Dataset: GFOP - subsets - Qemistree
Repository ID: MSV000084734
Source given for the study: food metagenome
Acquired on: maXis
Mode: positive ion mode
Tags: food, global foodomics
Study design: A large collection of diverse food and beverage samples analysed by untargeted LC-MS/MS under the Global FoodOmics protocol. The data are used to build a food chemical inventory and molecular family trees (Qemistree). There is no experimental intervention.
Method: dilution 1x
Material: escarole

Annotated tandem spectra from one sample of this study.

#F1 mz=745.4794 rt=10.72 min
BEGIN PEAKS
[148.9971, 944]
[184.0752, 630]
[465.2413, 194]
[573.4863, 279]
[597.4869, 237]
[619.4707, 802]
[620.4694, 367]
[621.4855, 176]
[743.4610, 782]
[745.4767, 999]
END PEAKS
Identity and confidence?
No confident match or formula.

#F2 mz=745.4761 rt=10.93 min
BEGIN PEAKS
[148.9975, 999] C2H7NaO4P+
[184.0731, 172] C9H12O4+•
[465.2379, 215] C23H39NaO6P+
[573.4902, 175]
[597.4882, 260]
[619.4713, 580]
[620.4738, 226]
[621.4830, 109]
[743.4581, 781]
[745.4771, 770] precursor
END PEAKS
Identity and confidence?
C41H71NaO8P+; most likely C41H71O8P as [M+Na]+. No structure assigned. Estimated probability 0.91.
Structure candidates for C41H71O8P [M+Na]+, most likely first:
CCC=CCC=CCC=CCCCCCCCC(=O)OC(COC(=O)CCCCCCCC=CCC=CCCCCC)COP(=O)(O)OCC 30%
none of these 70%

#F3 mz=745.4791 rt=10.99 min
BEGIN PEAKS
[148.9979, 999] C2H7NaO4P+
[184.0726, 239]
[465.2379, 272] C23H39NaO6P+
[487.2190, 148]
[573.4918, 120]
[597.4926, 190] C39H65O4+
[619.4694, 703]
[620.4703, 350]
[743.4624, 824]
[745.4802, 876] precursor
END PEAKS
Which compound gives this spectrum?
C41H71NaO8P+; most likely C41H71O8P as [M+Na]+. No structure assigned. Class: Glycerophospholipids. Estimated probability 0.91.
Structure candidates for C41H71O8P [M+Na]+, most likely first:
CCC=CCC=CCC=CCCCCCCCC(=O)OC(COC(=O)CCCCCCCC=CCC=CCCCCC)COP(=O)(O)OCC 30%
none of these 70%

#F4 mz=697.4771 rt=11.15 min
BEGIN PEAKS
[148.9975, 999] C2H7NaO4P+
[441.2384, 132] C21H39NaO6P+
[549.4851, 433]
[550.4933, 167]
[571.4693, 366] C35H64NaO4+
[572.4705, 191]
[573.4872, 324] C35H66NaO4+
[574.4913, 111]
[575.5124, 76]
[697.4784, 532] precursor
END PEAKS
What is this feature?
[M+Na]+ of C37H71O8P: CCCCCCC=CCCCCCCCC(=O)OC(COC(=O)CCCCCCCCCCCCCCC)COP(=O)(O)OCC, or an isomer much like it. Class: Glycerophospholipids. Estimated probability 0.91.
Structure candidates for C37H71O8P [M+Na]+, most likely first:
CCCCCCC=CCCCCCCCC(=O)OC(COC(=O)CCCCCCCCCCCCCCC)COP(=O)(O)OCC 24%
CCCCCCCCC=CCCCCCCCC(=O)OC(COC(=O)CCCCCCCCCCCCC)COP(=O)(O)OCC 6%
CCCCC=CCCCCCCCC(=O)OC(COC(=O)CCCCCCCCCCCCCCCCC)COP(=O)(O)OCC 5%
CCCCCC=CCCCCCCCC(=O)OC(COC(=O)CCCCCCCCCCCCCCCC)COP(=O)(O)OCC 3%
none of these 62%

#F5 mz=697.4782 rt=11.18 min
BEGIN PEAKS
[148.9973, 999] C2H7NaO4P+
[441.2411, 114] C21H39NaO6P+
[549.4858, 252] C33H66NaO4+
[550.4908, 152]
[571.4716, 500] C35H64NaO4+
[572.4781, 160]
[573.4886, 285] C35H66NaO4+
[574.4930, 97]
[575.5016, 97] C35H68NaO4+
[697.4757, 694]
END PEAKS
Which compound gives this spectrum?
[M+Na]+ of C37H71O8P: CCCCCCC=CCCCCCCCC(=O)OC(COC(=O)CCCCCCCCCCCCCCC)COP(=O)(O)OCC, or an isomer much like it. Class: Glycerophospholipids. Estimated probability 0.90.
Structure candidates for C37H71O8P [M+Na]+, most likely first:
CCCCCCC=CCCCCCCCC(=O)OC(COC(=O)CCCCCCCCCCCCCCC)COP(=O)(O)OCC 24%
CCCCCCCCC=CCCCCCCCC(=O)OC(COC(=O)CCCCCCCCCCCCC)COP(=O)(O)OCC 6%
CCCCC=CCCCCCCCC(=O)OC(COC(=O)CCCCCCCCCCCCCCCCC)COP(=O)(O)OCC 5%
CCCCCC=CCCCCCCCC(=O)OC(COC(=O)CCCCCCCCCCCCCCCC)COP(=O)(O)OCC 3%
none of these 62%

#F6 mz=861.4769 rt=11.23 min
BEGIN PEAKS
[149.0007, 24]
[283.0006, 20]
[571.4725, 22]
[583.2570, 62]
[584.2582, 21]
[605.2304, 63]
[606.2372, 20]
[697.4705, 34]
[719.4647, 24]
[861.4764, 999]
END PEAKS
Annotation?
Unknown.

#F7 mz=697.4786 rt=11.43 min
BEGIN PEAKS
[148.9978, 999] C2H7NaO4P+
[167.0088, 47] C2H9NaO5P+
[441.2398, 120] C21H39NaO6P+
[549.4873, 427]
[550.4914, 112]
[571.4698, 477] C35H64NaO4+
[572.4718, 147]
[573.4892, 90] C35H66NaO4+
[589.4800, 48] C35H66NaO5+
[697.4784, 693] precursor
END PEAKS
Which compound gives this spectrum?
[M+Na]+ of C37H71O8P: CCCCCCC=CCCCCCCCC(=O)OC(COC(=O)CCCCCCCCCCCCCCC)COP(=O)(O)OCC, or an isomer much like it. Class: Glycerophospholipids. Estimated probability 0.92.
Structure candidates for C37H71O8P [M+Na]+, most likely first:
CCCCCCC=CCCCCCCCC(=O)OC(COC(=O)CCCCCCCCCCCCCCC)COP(=O)(O)OCC 24%
CCCCCCCCC=CCCCCCCCC(=O)OC(COC(=O)CCCCCCCCCCCCC)COP(=O)(O)OCC 6%
CCCCC=CCCCCCCCC(=O)OC(COC(=O)CCCCCCCCCCCCCCCCC)COP(=O)(O)OCC 5%
CCCCCC=CCCCCCCCC(=O)OC(COC(=O)CCCCCCCCCCCCCCCC)COP(=O)(O)OCC 3%
none of these 62%

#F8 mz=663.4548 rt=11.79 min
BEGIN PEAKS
[439.2037, 291] C26H32O4P+
[440.2083, 90]
[495.2661, 999] C30H40O4P+
[496.2635, 263]
[551.3284, 778] C34H48O4P+
[552.3347, 229]
[607.3913, 404] C38H56O4P+
[608.3978, 176] C38H57O4P+•
[609.4072, 50]
[663.4563, 151] precursor
END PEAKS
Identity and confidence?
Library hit: Tris(2,4-di-tert-butylphenyl)phosphate; C42H63O4P; [M+H]+; CC(C)(C)c1ccc(OP(=O)(Oc2ccc(C(C)(C)C)cc2C(C)(C)C)Oc2ccc(C(C)(C)C)cc2C(C)(C)C)c(C(C)(C)C)c1. Stereochemistry is not determined. Class: Organic acids and derivatives > Organic phosphoric acids and derivatives.
